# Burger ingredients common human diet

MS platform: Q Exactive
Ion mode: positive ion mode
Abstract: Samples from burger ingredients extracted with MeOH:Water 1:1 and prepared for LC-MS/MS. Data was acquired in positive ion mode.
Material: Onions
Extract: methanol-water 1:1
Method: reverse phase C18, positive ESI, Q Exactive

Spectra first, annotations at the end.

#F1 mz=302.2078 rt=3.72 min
75.0556   4; 86.0966   64 "C5H12N+"; 132.1021   19 "C6H14NO2+"; 143.1180   100 "C7H15N2O+"; 159.0918   4 "C10H11N2+";
171.1129   21 "C8H15N2O2+"
#F2 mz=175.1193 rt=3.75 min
60.0561   60; 70.0655   71 "C4H8N+"; 72.0812   5 "C4H10N+"; 112.0869   8 "C5H10N3+ (CH5NO2 lost)"; 116.0708   64 "C5H10NO2+ (piece *CCCC(N)C(=O)O)";
130.0977   24 "C5H12N3O+ (CH3NO lost)"; 157.1091   6 "C6H13N4O+ (H2O lost)"; 158.0926   24 "C6H12N3O2+ (NH3 lost)"; 175.1192   100 "precursor"
#F3 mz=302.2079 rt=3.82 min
69.0705   3 "C5H9+"; 86.0966   100 "C5H12N+"; 132.1021   12 "C6H14NO2+"; 143.1181   22 "C7H15N2O+"; 159.0919   10;
171.1130   16; 189.1236   14 "C8H17N2O3+"; 285.1226   5
#F4 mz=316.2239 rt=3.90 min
86.0966   94 "C5H12N+"; 132.1021   8 "C6H14NO2+"; 144.0810   11 "C10H10N+"; 151.9839   5; 157.1338   100 "C8H17N2O+";
185.1287   42 "C9H17N2O2+"; 226.0029   6; 245.1861   5 "C12H25N2O3+ (C3H5NO lost)"
#F5 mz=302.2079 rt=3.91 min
86.0966   78 "C5H12N+"; 132.1021   18 "C6H14NO2+"; 143.1181   100 "C7H15N2O+"; 171.1130   27 "C8H15N2O2+"; 189.1236   4 "C8H17N2O3+"
#F6 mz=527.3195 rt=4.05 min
70.0656   44 "C4H8N+"; 86.0966   24 "C5H12N+"; 133.0610   8 "C4H9N2O3+"; 157.1338   18 "C8H17N2O+"; 185.1288   15 "C9H17N2O2+";
213.0873   12 "C9H13N2O4+"; 230.1139   100 "C9H16N3O4+"; 343.1979   6 "C15H27N4O5+"
#F7 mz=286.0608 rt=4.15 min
58.0657   17 "C3H8N+"; 99.0264   3; 104.9828   6; 116.0529   8 "C5H10NS+"; 145.0320   47 "C6H9O2S+";
150.0914   6; 162.0585   100 "C6H12NO2S+"; 178.0863   6; 194.0306   5 "C6H4N5O3+ (C3H8OS lost)"; 196.0969   13
#F8 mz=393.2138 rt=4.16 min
86.0966   100 "C5H12N+"; 120.0809   53 "C8H10N+"; 143.1181   21 "C7H15N2O+"; 171.1130   10 "C8H15N2O2+"; 175.0870   3;
177.1025   9 "C10H13N2O+"; 189.1236   25 "C8H17N2O3+"; 205.0974   18 "C11H13N2O2+"; 234.1241   9 "C12H16N3O2+"; 246.1454   4 "C10H20N3O4+";
318.1821   6 "C17H24N3O3+ (C2H5NO2 lost)"; 393.2144   4 "precursor"
#F9 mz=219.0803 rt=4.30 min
55.0184   5 "C3H3O+"; 58.0657   17 "C3H8N+"; 70.0656   4; 72.0813   10 "C4H10N+"; 73.0109   9 "C3H5S+";
84.0446   12 "C4H6NO+"; 88.0395   5 "C3H6NO2+"; 91.0213   3; 99.0265   28 "C5H7S+"; 112.0395   22 "C5H6NO2+";
116.0165   8 "C4H6NOS+"; 116.0530   100 "C5H10NS+"; 116.0707   40 "C5H10NO2+"; 120.0810   22 "C8H10N+ (H5NO3S lost)"; 130.0505   4 "C5H8NO3+ (C3H7NS lost)";
144.0113   3; 162.0218   5 "C5H8NO3S+ (C3H7N lost)"; 202.0537   44 "C8H12NO3S+ (NH3 lost)"; 219.0802   39 "precursor"
#F10 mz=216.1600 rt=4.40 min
62.0606   100 "C2H8NO+"; 67.0547   13 "C5H7+"; 109.1013   23 "C8H13+"; 173.1175   5 "C9H17O3+ (C2H5N lost)"; 198.1491   40 "C11H20NO2+ (H2O lost)";
199.1331   17 "C11H19O3+ (NH3 lost)"; 216.1594   13 "precursor"
#F11 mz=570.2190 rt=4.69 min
70.0656   5; 86.0966   7; 110.9934   3; 116.0701   3; 131.0489   5 "C9H7O+";
133.0647   4; 137.0600   17 "C8H9O2+"; 147.0440   4 "C9H7O2+"; 149.0595   4; 151.0397   3;
161.0602   11 "C10H9O2+"; 162.0675   11 "C10H10O2+•"; 163.0762   4 "C10H11O2+"; 169.1341   3; 175.0393   5 "C10H7O3+";
177.0540   4; 179.0702   6 "C10H11O3+"; 201.0548   100 "C12H9O3+"; 219.0649   27 "C12H11O4+"; 231.0661   3;
265.0866   5 "C17H13O3+"; 293.0797   6; 297.1086   4; 307.0958   14; 323.0927   8;
325.1076   44; 337.1087   7; 343.1175   12 "C19H19O6+"; 355.1187   22; 457.8631   4
#F12 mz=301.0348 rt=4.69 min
137.0236   4 "C7H5O3+"; 163.0025   5; 189.0546   3; 193.0123   4; 209.0080   6 "C9H5O6+ (C6H4O lost)";
217.0497   9 "C12H9O4+ (C3O3 lost)"; 245.0442   14 "C13H9O5+ (C2O2 lost)"; 255.0285   10; 273.0399   100 "C14H9O6+ (CO lost)"; 283.0241   24;
301.0346   98 "precursor"
#F13 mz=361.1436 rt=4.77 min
69.0339   22 "C4H5O+"; 96.0809   9 "C6H10N+"; 112.0394   5 "C5H6NO2+"; 116.0166   9 "C4H6NOS+"; 119.0163   3;
130.0502   14 "C5H8NO3+"; 144.0116   22 "C5H6NO2S+"; 222.0961   4; 223.1090   7 "C11H15N2O3+"; 230.0485   18 "C9H12NO4S+";
240.1050   12 "C12H18NO2S+"; 248.0592   8 "C9H14NO5S+"; 343.1327   100 "C15H23N2O5S+ (H2O lost)"; 361.1436   11 "precursor"
#F14 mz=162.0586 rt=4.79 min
55.0185   10 "C3H3O+"; 58.0657   83 "C3H8N+"; 58.9955   21 "C2H3S+"; 73.0110   24 "C3H5S+ (C3H7NO2 lost)"; 76.0219   10 "C2H6NS+ (C4H6O2 lost)";
86.9901   17 "C3H3OS+ (C3H9NO lost)"; 99.0264   24 "C5H7S+ (CH5NO2 lost)"; 105.0006   17 "C3H5O2S+ (C3H7N lost)"; 116.0167   5 "C4H6NOS+ (C2H6O lost)"; 116.0530   31 "C5H10NS+ (CH2O2 lost)";
145.0320   100 "C6H9O2S+ (NH3 lost)"; 162.0585   34 "precursor"
#F15 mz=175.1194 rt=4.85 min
60.0561   61; 70.0655   80 "C4H8N+"; 72.0813   4 "C4H10N+"; 112.0870   7 "C5H10N3+ (CH5NO2 lost)"; 116.0707   63 "C5H10NO2+ (piece *CCCC(N)C(=O)O)";
130.0976   21 "C5H12N3O+ (CH3NO lost)"; 157.1088   4 "C6H13N4O+ (H2O lost)"; 158.0926   25 "C6H12N3O2+ (NH3 lost)"; 175.1193   100 "precursor"
#F16 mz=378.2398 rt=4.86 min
72.0811   47 "C4H10N+"; 86.0966   79 "C5H12N+"; 120.0808   9 "C8H10N+"; 166.0865   11 "C9H12NO2+"; 185.1650   100 "C10H21N2O+";
213.1600   39 "C11H21N2O2+"; 265.1552   5 "C14H21N2O3+"
#F17 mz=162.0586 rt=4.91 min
55.0185   13 "C3H3O+"; 58.0657   93 "C3H8N+"; 58.9956   24 "C2H3S+"; 73.0110   24 "C3H5S+ (C3H7NO2 lost)"; 76.0219   10 "C2H6NS+ (C4H6O2 lost)";
86.9901   19 "C3H3OS+ (C3H9NO lost)"; 99.0264   23 "C5H7S+ (CH5NO2 lost)"; 105.0006   19 "C3H5O2S+ (C3H7N lost)"; 116.0530   35 "C5H10NS+ (CH2O2 lost)"; 145.0320   100 "C6H9O2S+ (NH3 lost)";
162.0585   35 "precursor"
#F18 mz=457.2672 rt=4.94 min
70.0655   9 "C4H8N+"; 86.0966   95 "C5H12N+"; 90.9576   3; 116.0707   42 "C5H10NO2+"; 156.0768   4 "C6H10N3O2+";
183.0941   4; 183.1116   5; 197.1161   4; 201.1235   100 "C9H17N2O3+"; 229.1187   74 "C10H17N2O4+";
229.1552   15 "C11H21N2O3+"; 262.0631   7; 319.9746   4; 342.2021   14 "C16H28N3O5+"

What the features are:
F1 (302.2078): Likely formula C14H27N3O4 ([M+H]+, ion C14H28N3O4+).
Structure candidates for C14H27N3O4 [M+H]+, most likely first: Gly-Ile-Ile, CCC(C)C(NC(=O)C(NC(=O)CN)C(C)CC)C(=O)O 0.17 | Gly-Leu-Ile, CCC(C)C(NC(=O)C(CC(C)C)NC(=O)CN)C(=O)O 0.05 | Gly-Ile-Leu, CCC(C)C(NC(=O)CN)C(=O)NC(CC(C)C)C(=O)O 0.04 | none of these 0.74
F2 (175.1193): Level 2: Arginine | C6H14N4O2 | [M+H]+ | C(CCC(N)C(=O)O)NC(=N)N
F3 (302.2079): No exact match. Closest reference: Leucylvaline, CC(C)CC(N)C(=O)NC(C(=O)O)C(C)C ([M+H]+ 231.1703), shifted by +71.0371 (+C3H5NO). Ion C14H28N3O4+, neutral C14H27N3O4. The formula is firmer than the structure.
F4 (316.2239): Likely formula C15H29N3O4 ([M+H]+, ion C15H30N3O4+).
Structure candidates for C15H29N3O4 [M+H]+, most likely first: Ala-Ile-Ile, CCC(C)C(NC(=O)C(NC(=O)C(C)N)C(C)CC)C(=O)O 0.08 | Ala-Ile-Leu, CCC(C)C(NC(=O)C(C)N)C(=O)NC(CC(C)C)C(=O)O 0.06 | Ala-Leu-Ile, CCC(C)C(NC(=O)C(CC(C)C)NC(=O)C(C)N)C(=O)O 0.05 | Ala-Leu-Leu, CC(C)CC(NC(=O)C(CC(C)C)NC(=O)C(C)N)C(=O)O 0.03 | none of these 0.78
F5 (302.2079): Likely formula C14H27N3O4 ([M+H]+, ion C14H28N3O4+).
Structure candidates for C14H27N3O4 [M+H]+, most likely first: Gly-Ile-Ile, CCC(C)C(NC(=O)C(NC(=O)CN)C(C)CC)C(=O)O 0.17 | Gly-Leu-Ile, CCC(C)C(NC(=O)C(CC(C)C)NC(=O)CN)C(=O)O 0.05 | Gly-Ile-Leu, CCC(C)C(NC(=O)CN)C(=O)NC(CC(C)C)C(=O)O 0.04 | none of these 0.74
F6 (527.3195): Likely formula C24H42N6O7 ([M+H]+, ion C24H43N6O7+). Class: Polypeptides.
F7 (286.0608): Formula C9H11N5O4S ([M+H]+), rings plus double bonds: 7. No structure assigned.
F8 (393.2138): Likely formula C19H28N4O5 ([M+H]+, ion C19H29N4O5+).
F9 (219.0803): Composition C8H15N2O3S+; not identified further. Class: Carboxylic acids and derivatives.
F10 (216.1600): Likely formula C11H21NO3 ([M+H]+, ion C11H22NO3+). Class: Organonitrogen compounds.
Structure candidates for C11H21NO3 [M+H]+, most likely first: O=CCCCCCCCC(=O)NCCO (in silico) 0.11 | CC(=O)CCCCCCC(=O)NCCO (in silico) 0.07 | none of these 0.82
F11 (570.2190): Likely formula C26H32O13 ([M+NH4]+, ion C26H36NO13+).
Structure candidates for C26H32O13 [M+NH4]+, most likely first: COc1cc(C=CC(=O)O)ccc1OC(CO)C(O)c1ccc(OC2OC(CO)C(O)C(O)C2O)c(OC)c1 0.08 | COc1cc(C(OC2OC(CO)C(O)C(O)C2O)C(CO)Oc2ccc(C=CC(=O)O)cc2OC)ccc1O (in silico) 0.05 | none of these 0.87
F12 (301.0348): Composition C15H9O7+; not identified further.
F13 (361.1436): Likely formula C15H24N2O6S ([M+H]+, ion C15H25N2O6S+). Class: Carboxylic acids and derivatives.
F14 (162.0586): Composition C6H12NO2S+; not identified further. Class: Carboxylic acids and derivatives.
F15 (175.1194): [M+H]+ of Arginine (C6H14N4O2); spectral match. C(N)(CCCNC(=N)N)C(=O)O
F16 (378.2398): Likely formula C20H31N3O4 ([M+H]+, ion C20H32N3O4+). Class: Polypeptides.
Structure candidates for C20H31N3O4 [M+H]+, most likely first: Ile-Val-Phe, CCC(C)C(N)C(=O)NC(C(=O)NC(Cc1ccccc1)C(=O)O)C(C)C 0.44 | Leu-Val-Phe, CC(C)CC(N)C(=O)NC(C(=O)NC(Cc1ccccc1)C(=O)O)C(C)C 0.04 | Val-Ile-Phe, CCC(C)C(NC(=O)C(N)C(C)C)C(=O)NC(Cc1ccccc1)C(=O)O 0.03 | none of these 0.49
F17 (162.0586): Composition C6H12NO2S+; not identified further. Class: Carboxylic acids and derivatives.
F18 (457.2672): Likely formula C21H36N4O7 ([M+H]+, ion C21H37N4O7+).
